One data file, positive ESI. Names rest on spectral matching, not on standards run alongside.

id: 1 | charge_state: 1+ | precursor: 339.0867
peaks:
255.065; 10 C15H11O4+ | 255.104; 3 | 275.069; 3 | 279.065; 8 C17H11O4+ | 283.097; 4 C17H15O4+ | 293.081; 20 C18H13O4+ | 297.076; 85 C17H13O5+ | 303.066; 3 | 321.076; 100 C19H13O5+ | 339.087; 30 C19H15O6+ (precursor)
END
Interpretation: Rabelomycin, C19H14O6, [M+H]+, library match (level 2). SMILES CC1(O)CC(=O)c2c(cc(O)c3c2C(=O)c2cccc(O)c2C3=O)C1 Isomers are not excluded. (Angucyclines). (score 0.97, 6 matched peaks). Observed at 5.5 min.

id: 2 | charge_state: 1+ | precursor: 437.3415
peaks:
95.086; 25 C7H11+ | 107.086; 26 C8H11+ | 109.101; 43 C8H13+ | 121.101; 27 C9H13+ | 133.101; 24 C10H13+ | 147.117; 22 C11H15+ | 159.117; 53 C12H15+ | 173.133; 24 C13H17+ | 185.132; 22 C14H17+ | 187.148; 20 C14H19+ |
199.148; 22 C15H19+ | 283.206; 20 C20H27O+ | 419.331; 35 C30H43O+ | 437.342; 100 C30H45O2+ (precursor)
END
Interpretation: The ion is C30H45O2+. Confidence 0.99. Observed at 8.0 min.

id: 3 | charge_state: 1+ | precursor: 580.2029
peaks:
145.065; 22 C10H9O+ | 173.060; 23 C11H9O2+ | 189.054; 16 C11H9O3+ | 201.054; 3 | 203.070; 29 C12H11O3+ | 229.050; 3 | 247.060; 100 C13H11O5+ | 409.113; 11 C19H21O10+
END
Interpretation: Neutral formula C27H30O13 ([M+NH4]+); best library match alpha-peltatin-beta-D-glucoside, SMILES O(c1c2c(cc3c1OCO3)C(c1cc(OC)c(O)c(OC)c1)C1C(=O)OCC1C2)C1OC(CO)C(O)C(O)C1O. Stereochemistry is not determined. (Lignans, neolignans and related compounds / Lignan glycosides). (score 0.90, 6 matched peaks). Observed at 1.5 min.

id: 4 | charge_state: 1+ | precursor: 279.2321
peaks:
67.055; 72 C5H7+ | 69.070; 18 C5H9+ | 79.054; 16 C6H7+ | 80.948; 12 | 81.070; 100 C6H9+ | 83.086; 11 C6H11+ | 93.070; 23 C7H9+ | 95.086; 93 C7H11+ | 107.085; 16 C8H11+ | 109.101; 40 C8H13+ |
121.101; 25 C9H13+ | 123.117; 26 C9H15+ | 137.133; 17 C10H17+ | 279.232; 80 C18H31O2+ (precursor)
END
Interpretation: The ion is C18H31O2+. Class: Fatty Acyls. Confidence 1.00. Observed at 11.4 min.

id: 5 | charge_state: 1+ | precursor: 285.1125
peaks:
211.076; 3 C14H11O2+ | 215.069; 2 | 218.794; 2 | 225.091; 3 C15H13O2+ | 227.033; 2 C13H7O4+ | 255.065; 39 C15H11O4+ | 268.074; 7 | 270.088; 12 C16H14O4+• | 283.097; 3 | 285.112; 100 C17H17O4+ (precursor)
END
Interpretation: Likely formula C17H16O4 ([M+H]+, ion C17H17O4+). Class: Coumarins and derivatives. Confidence 0.94. Observed at 10.3 min.

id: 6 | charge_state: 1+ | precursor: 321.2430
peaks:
81.070; 26 C6H9+ | 95.086; 41 C7H11+ | 97.101; 21 C7H13+ | 107.086; 28 C8H11+ | 109.101; 30 C8H13+ | 119.086; 22 C9H11+ | 123.117; 30 C9H15+ | 135.117; 40 C10H15+ | 147.117; 23 C11H15+ | 149.132; 31 C11H17+ |
161.133; 31 C12H17+ | 291.232; 54 C19H31O2+ | 303.232; 62 C20H31O2+ | 321.242; 100 C20H33O3+ (precursor)
END
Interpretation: The ion is C20H33O3+. Confidence 1.00. Observed at 7.0 min.

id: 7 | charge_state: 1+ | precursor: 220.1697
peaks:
57.070; 20 C4H9+ | 72.081; 5 C4H10N+ | 74.097; 19 C4H12N+ | 79.054; 8 C6H7+ | 91.054; 3 | 93.070; 43 C7H9+ | 105.070; 8 C8H9+ | 119.085; 19 C9H11+ | 121.101; 100 C9H13+ | 134.956; 2 |
147.080; 5 C10H11O+ | 150.951; 3 | 159.007; 2 | 220.169; 30 C14H22NO+ (precursor)
END
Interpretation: The ion is C14H22NO+. Confidence 0.99. Observed at 1.4 min.

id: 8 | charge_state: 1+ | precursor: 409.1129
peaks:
61.889; 5 | 145.065; 84 C10H9O+ | 173.060; 76 C11H9O2+ | 189.055; 66 C11H9O3+ | 193.921; 6 | 201.055; 22 C12H9O3+ | 203.070; 56 C12H11O3+ | 229.050; 7 C13H9O4+ | 247.060; 100 C13H11O5+
END
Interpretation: Likely formula C19H20O10 ([M+H]+, ion C19H21O10+). Confidence 0.70. Observed at 1.7 min.

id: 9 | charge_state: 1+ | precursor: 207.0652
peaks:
91.054; 39 C7H7+ | 119.049; 83 C8H7O+ | 132.020; 2 | 147.044; 74 C9H7O2+ | 157.040; 8 | 164.046; 3 | 175.039; 100 C10H7O3+ | 179.070; 6 C10H11O3+ | 192.041; 2 | 207.065; 25 C11H11O4+ (precursor)
END
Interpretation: The ion is C11H11O4+. Class: Cinnamic acids and derivatives. Confidence 1.00. Observed at 1.6 min.

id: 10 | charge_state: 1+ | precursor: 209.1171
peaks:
121.065; 10 C8H9O+ | 135.080; 6 C9H11O+ | 151.075; 11 C9H11O2+ | 153.054; 7 C8H9O3+ | 162.067; 11 C10H10O2+• | 163.075; 9 C10H11O2+ | 166.062; 15 C9H10O3+• | 168.078; 29 C9H12O3+• | 177.091; 15 C11H13O2+ | 178.099; 49 C11H14O2+• |
179.070; 13 C10H11O3+ | 181.086; 70 C10H13O3+ | 194.094; 64 C11H14O3+• | 209.117; 100 C12H17O3+ (precursor)
END
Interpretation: The ion is C12H17O3+. Confidence 1.00. Observed at 8.2 min.
Structure candidates, most likely first: alpha-Asarone, CC=Cc1cc(OC)c(OC)cc1OC as [M+H]+ 0.06 | Isoelemicin, CC=Cc1cc(OC)c(OC)c(OC)c1 as [M+H]+ 0.06 | 1-(3,4,5-trimethoxyphenyl)propan-2-ol, COc1cc(CC(C)O)cc(OC)c1OC as [M+H-H2O]+ (in silico) 0.03 | none of these 0.85

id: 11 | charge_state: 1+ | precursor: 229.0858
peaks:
131.049; 5 C9H7O+ | 147.044; 1 C9H7O2+ | 159.044; 10 C10H7O2+ | 173.060; 2 C11H9O2+ | 173.096; 1 C12H13O+ | 175.039; 20 C10H7O3+ | 185.096; 2 C13H13O+ | 187.039; 17 C11H7O3+ | 187.075; 4 C12H11O2+ | 189.054; 1 C11H9O3+ |
201.054; 4 C12H9O3+ | 211.075; 1 C14H11O2+ | 214.063; 2 C13H10O3+• | 229.086; 100 C14H13O3+ (precursor)
END
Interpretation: The ion is C14H13O3+. Confidence 1.00. Observed at 10.9 min.

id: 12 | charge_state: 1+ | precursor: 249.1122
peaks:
129.070; 11 C10H9+ | 131.086; 15 C10H11+ | 144.057; 4 C10H8O+• | 157.065; 8 C11H9O+ | 159.081; 34 C11H11O+ | 161.096; 10 C11H13O+ | 170.073; 4 C12H10O+• | 171.080; 7 C12H11O+ | 187.075; 25 C12H11O2+ | 189.091; 12 C12H13O2+ |
204.078; 14 C12H12O3+• | 221.117; 4 C13H17O3+ | 231.102; 9 C14H15O3+ | 249.112; 100 C14H17O4+ (precursor)
END
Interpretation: The ion is C14H17O4+. Confidence 1.00. Observed at 0.7 min.

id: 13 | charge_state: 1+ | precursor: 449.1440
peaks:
69.034; 10 C4H5O+ | 71.049; 11 C4H7O+ | 85.028; 13 C4H5O2+ | 135.044; 7 C8H7O2+ | 153.019; 15 C7H5O4+ | 177.055; 10 C10H9O3+ | 183.029; 5 C8H7O5+ | 195.029; 36 C9H7O5+ | 219.029; 17 C11H7O5+ | 245.044; 27 C13H9O5+ |
263.055; 46 C13H11O6+ | 287.055; 100 C15H11O6+ | 303.087; 14 C16H15O6+ | 413.125; 5
END
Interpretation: Likely formula C22H24O10 ([M+H]+, ion C22H25O10+). Class: Flavonoids. Confidence 0.95. Observed at 1.5 min.

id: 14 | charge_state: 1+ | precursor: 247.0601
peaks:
105.070; 9 | 115.054; 7 C9H7+ | 117.070; 11 C9H9+ | 124.087; 38 | 131.049; 15 C9H7O+ | 145.065; 100 C10H9O+ | 159.044; 13 C10H7O2+ | 161.059; 7 C10H9O2+ | 173.060; 71 C11H9O2+ | 189.054; 98 C11H9O3+ |
201.054; 29 C12H9O3+ | 203.070; 30 C12H11O3+ | 229.050; 15 C13H9O4+ | 247.060; 48 C13H11O5+ (precursor)
END
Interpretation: The ion is C13H11O5+. Confidence 0.99. Co-elutes with scan 8, which gives this ion as a fragment: possibly formed in the source. Observed at 1.7 min.

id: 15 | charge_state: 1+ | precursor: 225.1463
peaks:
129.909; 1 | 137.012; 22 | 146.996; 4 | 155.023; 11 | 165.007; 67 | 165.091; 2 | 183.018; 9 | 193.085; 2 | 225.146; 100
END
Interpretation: Not annotated. Observed at 1.3 min.

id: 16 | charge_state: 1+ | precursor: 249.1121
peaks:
129.070; 7 C10H9+ | 131.085; 12 C10H11+ | 143.085; 4 C11H11+ | 157.064; 4 C11H9O+ | 159.081; 24 C11H11O+ | 161.096; 7 C11H13O+ | 171.081; 3 C12H11O+ | 187.075; 21 C12H11O2+ | 188.975; 3 | 189.090; 13 C12H13O2+ |
204.078; 8 C12H12O3+• | 221.117; 4 C13H17O3+ | 231.101; 7 C14H15O3+ | 249.112; 100 C14H17O4+ (precursor)
END
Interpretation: The ion is C14H17O4+. Confidence 1.00. Observed at 1.0 min.

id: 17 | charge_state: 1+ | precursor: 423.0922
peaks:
141.855; 5 | 144.052; 5 | 173.132; 5 | 261.040; 9 C13H9O6+ | 273.039; 100 C14H9O6+ | 285.038; 12 C15H9O6+ | 299.054; 14 C16H11O6+ | 303.050; 72 C15H11O7+ | 313.070; 10 | 327.050; 36 C17H11O7+ |
339.050; 14 C18H11O7+ | 351.049; 19 C19H11O7+ | 369.061; 13 C19H13O8+ | 387.071; 17 C19H15O9+
END
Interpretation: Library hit: Mangiferin; C19H18O11; [M+H]+; c1(C2OC(CO)C(O)C(O)C2O)c(O)cc2oc3cc(O)c(O)cc3c(=O)c2c1O. Alternative with the same formula: 2-C-beta-Glucofuranosylmangiferin (O=c1c2cc(O)c(O)cc2oc2cc(O)c(C3OC(C(O)CO)C(O)C3O)c(O)c12). Compound class: Benzopyrans. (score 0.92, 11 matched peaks). Observed at 0.8 min.

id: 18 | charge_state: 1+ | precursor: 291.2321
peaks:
69.070; 17 C5H9+ | 93.070; 18 C7H9+ | 95.085; 26 C7H11+ | 97.101; 27 C7H13+ | 107.085; 28 C8H11+ | 109.101; 17 C8H13+ | 121.101; 29 C9H13+ | 135.117; 64 C10H15+ | 139.112; 17 C9H15O+ | 149.133; 100 C11H17+ |
163.148; 19 C12H19+ | 209.153; 16 C13H21O2+ | 235.169; 18 C15H23O2+ | 291.232; 70 C19H31O2+ (precursor)
END
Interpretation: The ion is C19H31O2+. Confidence 1.00. Observed at 7.0 min.

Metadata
Acquired on: Q Exactive
Preparation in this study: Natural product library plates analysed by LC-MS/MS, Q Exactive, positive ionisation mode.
Sample metadata: material: natural product library plate; method: Q Exactive, positive mode
Project: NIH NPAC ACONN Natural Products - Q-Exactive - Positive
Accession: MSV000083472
